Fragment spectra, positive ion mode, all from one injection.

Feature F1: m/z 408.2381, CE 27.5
69.0343|4[C4H5O+] 70.0659|5[C4H8N+] 81.0705|5[C6H9+] 84.0814|2[C5H10N+]
107.0859|3[C8H11+] 109.0652|4[C7H9O+] 110.0968|2[C7H12N+] 111.0808|2[C7H11O+]
120.0809|2[C8H10N+] 124.0885|3 137.0598|23[C8H9O2+] 182.1178|2[C10H16NO2+]
184.1331|3[C10H18NO2+] 221.1172|7[C13H17O3+] 236.1644|5[C14H22NO2+] 264.1957|3[C16H26NO2+]
292.1904|5[C17H26NO3+] 310.2014|2[C17H28NO4+] 316.1905|9[C19H26NO3+] 390.2275|27[C22H32NO5+]
391.2305|2 408.2379|100[C22H34NO6+ precursor]
ID: Likely formula C22H33NO6 ([M+H]+, ion C22H34NO6+).

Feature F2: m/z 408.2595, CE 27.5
67.0552|6[C5H7+] 69.0707|13[C5H9+] 81.0705|11[C6H9+] 93.0704|11[C7H9+]
95.0861|15[C7H11+] 97.0653|10[C6H9O+] 98.0968|8 105.0703|7[C8H9+]
107.0858|12[C8H11+] 109.0655|6[C7H9O+] 109.1015|22[C8H13+] 119.0858|11[C9H11+]
121.1015|8[C9H13+] 123.1171|11[C9H15+] 133.1013|27[C10H13+] 135.1169|26[C10H15+]
149.1326|12[C11H17+] 175.1483|43[C13H19+] 193.1589|47[C13H21O+] 211.1693|100[C13H23O2+]
229.1435|12[C12H21O4+] 390.2648|6
ID: Composition C19H38NO8+; not identified further.

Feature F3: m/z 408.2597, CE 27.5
69.0707|9[C5H9+] 71.0500|18[C4H7O+] 72.0815|10 81.0705|9[C6H9+]
93.0703|8[C7H9+] 95.0860|13[C7H11+] 98.0970|13 99.0446|37[C5H7O2+]
107.0860|8[C8H11+] 109.1017|17[C8H13+] 110.0968|25 113.0965|6[C7H13O+]
119.0861|7[C9H11+] 123.1174|6[C9H15+] 133.1013|8[C10H13+] 135.1171|16[C10H15+]
156.1380|8[C9H18NO+] 170.1177|33[C9H16NO2+] 175.1483|16[C13H19+] 193.1588|23[C13H21O+]
211.1693|100[C13H23O2+] 390.2650|16
ID: Composition C19H38NO8+; not identified further.

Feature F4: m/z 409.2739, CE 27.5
67.0551|21[C5H7+] 81.0706|37[C6H9+] 91.0549|43[C7H7+] 93.0705|52[C7H9+]
95.0497|56[C6H7O+] 95.0861|38[C7H11+] 105.0703|100[C8H9+] 107.0860|31[C8H11+]
119.0859|61[C9H11+] 123.0807|23[C8H11O+] 131.0857|28[C10H11+] 133.1012|19[C10H13+]
143.0857|21[C11H11+] 145.1013|43[C11H13+] 147.0807|20[C10H11O+] 147.1169|35[C11H15+]
151.0754|27[C9H11O2+] 157.1013|29[C12H13+] 165.0913|34[C10H13O2+] 175.1120|26[C12H15O+]
221.1537|80[C14H21O2+] 409.2736|69[C27H37O3+ precursor]
ID: Composition C27H37O3+; not identified further. Class: Prenol lipids.

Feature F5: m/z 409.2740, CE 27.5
55.0551|21[C4H7+] 79.0549|22[C6H7+] 81.0706|34[C6H9+] 91.0548|37[C7H7+]
93.0705|47[C7H9+] 95.0497|52[C6H7O+] 95.0861|35[C7H11+] 105.0703|100[C8H9+]
107.0859|23[C8H11+] 119.0859|67[C9H11+] 121.0651|19[C8H9O+] 131.0856|28[C10H11+]
133.1013|19[C10H13+] 145.1013|38[C11H13+] 147.0805|21[C10H11O+] 147.1168|42[C11H15+]
151.0754|21[C9H11O2+] 157.1014|22[C12H13+] 165.0911|37[C10H13O2+] 175.1118|26[C12H15O+]
221.1536|83[C14H21O2+] 409.2738|48[C27H37O3+ precursor]
ID: Composition C27H37O3+; not identified further.

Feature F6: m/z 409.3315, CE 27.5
55.0187|10[C3H3O+] 55.0551|14[C4H7+] 57.0707|15[C4H9+] 69.0707|27[C5H9+]
71.0864|10[C5H11+] 81.0341|11[C5H5O+] 83.0862|18[C6H11+] 85.1018|6[C6H13+]
97.1018|12[C7H13+] 109.0288|30[C6H5O2+] 109.1016|5[C8H13+] 111.1171|7[C8H15+]
115.0393|10[C5H7O3+] 127.0392|100[C6H7O3+] 183.1018|14[C10H15O3+] 197.1172|6[C11H17O3+]
239.1639|6[C14H23O3+] 253.1795|8[C15H25O3+] 265.1805|5[C16H25O3+] 267.1951|6[C16H27O3+]
391.3208|40[C25H43O3+] 409.3316|17[C25H45O4+ precursor]
ID: Composition C25H45O4+; not identified further.

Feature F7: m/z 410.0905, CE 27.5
65.0394|4[C5H5+] 99.0266|7[C5H7S+] 127.0213|28[C6H7OS+] 139.0389|100[C7H7O3+]
155.0160|66[C7H7O2S+] 163.0252|4 163.0389|27[C9H7O3+] 179.0159|8[C9H7O2S+]
183.0111|90[C8H7O3S+] 196.0428|6[C9H10NO2S+] 225.0220|4 242.0474|19
255.0319|23[C11H11O5S+] 265.1523|19 266.1563|6 270.0516|6
272.0585|72[C11H14NO5S+] 275.0386|4 303.0321|51[C15H11O5S+] 329.0488|8[C17H13O5S+]
375.0533|9[C18H15O7S+] 392.0750|6
ID: Likely formula C18H19NO8S ([M+H]+, ion C18H20NO8S+). Class: Flavonoids.

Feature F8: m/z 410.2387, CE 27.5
113.0966|23[C7H13O+] 153.1275|36[C10H17O+] 166.9361|12 171.1370|14
174.9644|12 195.1373|20[C12H19O2+] 213.1484|100[C12H21O3+]
ID: Likely formula C18H32O9 ([M+NH4]+, ion C18H36NO9+). Class: Fatty Acyls.

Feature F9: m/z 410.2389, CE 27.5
58.0652|3 67.0542|5[C5H7+] 69.0334|7[C4H5O+] 70.0651|6[C4H8N+]
72.0806|4 81.0333|3 81.0696|4[C6H9+] 84.0442|4
85.0281|12[C4H5O2+] 93.0695|3 97.0289|5[C5H5O2+] 109.1016|6[C8H13+]
120.0811|7[C8H10N+] 121.0845|4 136.0754|4[C8H10NO+] 149.1325|3
194.1538|7[C12H20NO+] 212.1646|13[C12H22NO2+] 230.1748|7[C12H24NO3+] 248.1857|100[C12H26NO4+]
249.1893|3 410.2410|28[C18H36NO9+ precursor]
ID: Tentative composition C18H36NO9+.

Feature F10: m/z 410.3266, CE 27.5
55.0551|100[C4H7+] 57.0706|7[C4H9+] 67.0550|22[C5H7+] 69.0707|20[C5H9+]
79.0549|17[C6H7+] 81.0706|28[C6H9+] 83.0862|69[C6H11+] 91.0549|12[C7H7+]
93.0705|17[C7H9+] 95.0861|17[C7H11+] 97.0652|8[C6H9O+] 105.0701|15[C8H9+]
107.0860|11[C8H11+] 119.0857|11[C9H11+] 121.1016|9[C9H13+] 133.1016|14[C10H13+]
135.1170|13[C10H15+] 145.1015|9[C11H13+] 155.0105|12 181.1223|12[C11H17O2+]
195.1385|10[C12H19O2+] 275.2005|37
ID: Likely formula C24H40O4 ([M+NH4]+, ion C24H44NO4+).

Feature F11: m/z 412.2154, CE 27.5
55.0552|3[C4H7+] 57.0708|3[C4H9+] 58.9959|3[C2H3S+] 67.0549|4[C5H7+]
79.0549|3[C6H7+] 81.0705|3[C6H9+] 85.1017|4[C6H13+] 95.0861|4[C7H11+]
112.0220|3[C5H6NS+] 113.0963|3[C7H13O+] 126.0374|7[C6H8NS+] 138.0372|3[C7H8NS+]
236.1102|7[C13H18NOS+] 254.1210|8[C13H20NO2S+] 282.1152|5[C14H20NO3S+] 300.1265|8[C14H22NO4S+]
320.2042|6[C19H30NOS+] 338.2153|3[C19H32NO2S+] 348.1989|9[C20H30NO2S+] 366.2091|9[C20H32NO3S+]
394.2051|12[C21H32NO4S+] 412.2151|100[C21H34NO5S+ precursor]
ID: Composition C21H34NO5S+; not identified further. Class: Carboxylic acids and derivatives.

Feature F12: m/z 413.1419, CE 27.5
56.0504|1 70.0660|15 72.0816|3 74.0608|3[C3H8NO+]
84.0813|2 86.0971|2 102.0554|2[C4H8NO2+] 110.0717|1
116.0706|2 119.0355|3[C5H3N4+] 120.0658|9[C4H10NO3+ from *NC(C(=O)O)C(C)O] 136.0619|100[C5H6N5+ protonated adenine]
137.0464|2 137.0659|1 162.0412|64[C6H4N5O+] 163.0439|1
171.1129|1 186.1490|2 199.1080|1 281.0994|56[C10H13N6O4+ from *n1cnc2c(NC(=O)NC(C(=O)O)C(C)O)ncnc21]
282.1017|2 298.1759|2
ID: N6-Threonylcarbamoyladenosine, C15H20N6O8, [M+H]+, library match (level 2). SMILES C1(CO)OC(n2cnc3c(NC(=O)NC(C(=O)O)C(C)O)ncnc32)C(O)C1O. Compound class: Purine nucleosides. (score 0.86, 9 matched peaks).

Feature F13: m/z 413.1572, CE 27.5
66.9069|1 80.9485|1 96.9224|2 143.1563|1
201.0519|4[C10H10NaO3+] 216.0756|32[C11H13NaO3+•] 217.0835|2[C11H14NaO3+] 236.1263|1
293.2105|1 302.0169|1 413.1570|100[C21H26NaO7+ precursor]
ID: Likely formula C21H26O7 ([M+Na]+, ion C21H26NaO7+).
Possible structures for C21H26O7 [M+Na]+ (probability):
  C=CCc1cc(OC)c(OC(CO)C(O)c2ccc(O)c(OC)c2)c(OC)c1 (in silico) 0.07
  C=CCc1cc(OC)c(OC(C)C(O)c2cc(O)c(O)c(OC)c2)c(OC)c1 (in silico) 0.06
  something else 0.87

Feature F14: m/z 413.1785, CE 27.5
70.0660|1 72.0816|1 81.0706|1 185.0421|7[C6H10NaO5+]
251.1255|100[C12H20NaO4+] 252.1281|4 413.1770|89[C18H30NaO9+ precursor]
ID: Likely formula C18H30O9 ([M+Na]+, ion C18H30NaO9+). Class: Fatty Acyls.

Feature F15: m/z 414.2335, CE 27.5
57.0344|26[C3H5O+] 61.0292|8[C2H5O2+] 69.0343|47[C4H5O+] 70.0660|6
73.0291|31[C3H5O2+] 74.0608|7 85.0290|100[C4H5O2+] 87.0447|24[C4H7O2+]
97.0289|54[C5H5O2+] 101.0713|10 109.0288|9[C6H5O2+] 115.0393|55[C5H7O3+]
120.0810|27 127.0391|24[C6H7O3+] 133.0496|50[C5H9O4+] 145.0495|49[C6H9O4+]
150.0762|9[C5H12NO4+] 163.0601|22[C6H11O5+] 221.1285|33 249.1230|6
295.0598|7 379.0812|6
ID: Composition C17H36NO10+; not identified further. Class: Fatty Acyls.

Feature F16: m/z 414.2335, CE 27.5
57.0344|22[C3H5O+] 61.0294|9[C2H5O2+] 69.0343|48[C4H5O+] 70.0660|10
73.0292|31[C3H5O2+] 74.0607|6 85.0291|100[C4H5O2+] 87.0446|26[C4H7O2+]
97.0290|59[C5H5O2+] 101.0714|6 109.0290|7[C6H5O2+] 115.0393|64[C5H7O3+]
120.0810|28 127.0391|24[C6H7O3+] 133.0497|60[C5H9O4+] 145.0496|58[C6H9O4+]
150.0763|8[C5H12NO4+] 163.0601|24[C6H11O5+] 221.1286|29 249.1239|10
295.0604|11 379.0822|11
ID: Composition C17H36NO10+; not identified further. Class: Fatty Acyls.

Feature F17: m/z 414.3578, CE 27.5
55.0551|20[C4H7+] 57.0708|12[C4H9+] 58.0660|2 67.0551|1
69.0707|28[C5H9+] 71.0863|7[C5H11+] 79.0549|1 81.0706|4
83.0862|21[C6H11+] 85.1019|4 93.0704|2 95.0861|3
97.1017|16[C7H13+] 102.0554|12[C4H8NO2+] 104.0710|100[C4H10NO2+] 111.1172|8[C8H15+]
119.0859|11[C9H11+] 125.1326|3 275.2736|2 293.2837|11[C20H37O+]
396.3471|20[C24H46NO3+] 414.3568|2[C24H48NO4+ precursor]
ID: Composition C24H48NO4+; not identified further. Class: Carboxylic acids and derivatives.

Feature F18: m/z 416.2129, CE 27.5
57.0344|5[C3H5O+] 61.0293|9[C2H5O2+] 69.0343|14[C4H5O+] 70.0659|26
72.0816|25 73.0291|5[C3H5O2+] 74.0608|10 81.0341|5[C5H5O+]
84.0452|5 84.0814|20 85.0291|100[C4H5O2+] 86.0971|26
91.0394|7[C3H7O3+] 97.0289|22[C5H5O2+] 109.0289|8[C6H5O2+] 127.0391|27[C6H7O3+]
128.1072|10 129.1024|17 143.1178|5 145.0496|58[C6H9O4+]
163.0602|27[C6H11O5+] 246.1448|6
ID: Composition C16H34NO11+; not identified further.

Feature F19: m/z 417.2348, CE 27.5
69.0707|1 70.0660|4 72.0816|7[C4H10N+] 73.0292|2
86.0971|100[C5H12N+] 87.1003|2 88.0399|5[C3H6NO2+] 98.0241|2
100.0399|2 113.1075|1 138.0914|3 141.1021|6[C7H13N2O+]
156.1021|6[C8H14NO2+] 159.1131|1 183.1132|3 184.0972|2
189.1234|24[C8H17N2O3+] 201.1234|42[C9H17N2O3+] 202.1265|1 229.1183|29[C10H17N2O4+]
342.2022|3 399.2947|2
ID: Likely formula C18H32N4O7 ([M+H]+, ion C18H33N4O7+). Class: Polypeptides.

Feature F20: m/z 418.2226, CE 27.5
67.0550|1 69.0343|2[C4H5O+] 70.0659|4[C4H8N+] 80.0501|2[C5H6N+]
84.0814|1[C5H10N+] 94.0657|1[C6H8N+] 96.0812|1 110.0968|1
122.0968|3[C8H12N+] 136.1119|2[C9H14N+] 150.0916|2[C9H12NO+] 162.1279|1
164.1433|2[C11H18N+] 168.1019|2[C9H14NO2+] 182.1175|4[C10H16NO2+] 184.1336|1[C10H18NO2+]
236.1644|4[C14H22NO2+] 246.1490|6[C15H20NO2+] 320.1857|10[C18H26NO4+] 344.1858|6[C20H26NO4+]
360.1807|1[C20H26NO5+] 418.2223|100[C23H32NO6+ precursor]
ID: Level 3: C23H31NO6 | [M+H]+ | COc1c(C2=C(C)C3C(CCCN4C(C5CC(C)C(=O)O5)CCC34)O2)oc(O)c1C or isomer.

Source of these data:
Source given for the study: Pinellia ternata
Instrument: Q Exactive
Study: Reference metabolome of Pinellia ternata, several tissues, redundant spectra removed
